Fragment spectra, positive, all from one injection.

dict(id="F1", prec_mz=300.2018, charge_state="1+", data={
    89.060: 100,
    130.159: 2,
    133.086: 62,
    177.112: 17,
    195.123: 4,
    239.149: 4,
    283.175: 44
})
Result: Best structure, with high confidence: Hexaethylene glycol, OCCOCCOCCOCCOCCOCCO (C12H26O7, [M+NH4]+). Estimated probability 0.95. tR 177 s.
Ranked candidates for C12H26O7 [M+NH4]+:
- Hexaethylene glycol, OCCOCCOCCOCCOCCOCCO (95%)
- something else (5%)
Assigned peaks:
- m/z 283.175 C12H27O7+ (loss of NH3)
- m/z 89.060 C4H9O2+ from *CCOCCO

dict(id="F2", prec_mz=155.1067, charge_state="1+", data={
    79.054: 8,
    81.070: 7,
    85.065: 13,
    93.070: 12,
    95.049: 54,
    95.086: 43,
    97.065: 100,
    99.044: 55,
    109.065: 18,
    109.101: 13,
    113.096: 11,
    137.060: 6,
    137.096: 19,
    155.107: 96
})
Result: Ion formula C9H15O2+; adduct and structure open. May be an in-source fragment. Estimated probability 1.00. tR 177 s.
Assigned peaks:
- m/z 155.107 C9H15O2+ (precursor)
- m/z 137.096 C9H13O+ (loss of H2O)
- m/z 113.096 C7H13O+ (loss of C2H2O)
- m/z 109.101 C8H13+ (loss of CH2O2)
- m/z 109.065 C7H9O+ (loss of C2H6O)
- m/z 99.044 C5H7O2+ (loss of C4H8)
- m/z 97.065 C6H9O+ (loss of C3H6O)
- m/z 95.086 C7H11+ (loss of C2H4O2)
- m/z 95.049 C6H7O+ (loss of C3H8O)
- m/z 93.070 C7H9+ (loss of C2H6O2)
- m/z 85.065 C5H9O+ (loss of C4H6O)
- m/z 81.070 C6H9+ (loss of C3H6O2)
- m/z 79.054 C6H7+ (loss of C3H8O2)

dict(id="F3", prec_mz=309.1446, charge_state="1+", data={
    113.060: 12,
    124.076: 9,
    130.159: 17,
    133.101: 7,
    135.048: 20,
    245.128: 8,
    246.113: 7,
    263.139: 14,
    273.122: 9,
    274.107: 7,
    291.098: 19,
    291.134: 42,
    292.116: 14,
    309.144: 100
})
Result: Ion formula C15H21N2O5+; adduct and structure open. Estimated probability 0.97. tR 177 s.
Assigned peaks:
- m/z 309.144 C15H21N2O5+ (precursor)
- m/z 291.134 C15H19N2O4+ (loss of H2O)
- m/z 274.107 C15H16NO4+ (loss of H2O + NH3)
- m/z 263.139 C14H19N2O3+ (loss of CH2O2)
- m/z 246.113 C14H16NO3+ (loss of CH5NO2)
- m/z 245.128 C14H17N2O2+ (loss of CH2O2 + H2O)
- m/z 124.076 C7H10NO+
- m/z 113.060 C6H9O2+

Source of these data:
Source given for the study: environmental samples
Instrument: Q Exactive
Study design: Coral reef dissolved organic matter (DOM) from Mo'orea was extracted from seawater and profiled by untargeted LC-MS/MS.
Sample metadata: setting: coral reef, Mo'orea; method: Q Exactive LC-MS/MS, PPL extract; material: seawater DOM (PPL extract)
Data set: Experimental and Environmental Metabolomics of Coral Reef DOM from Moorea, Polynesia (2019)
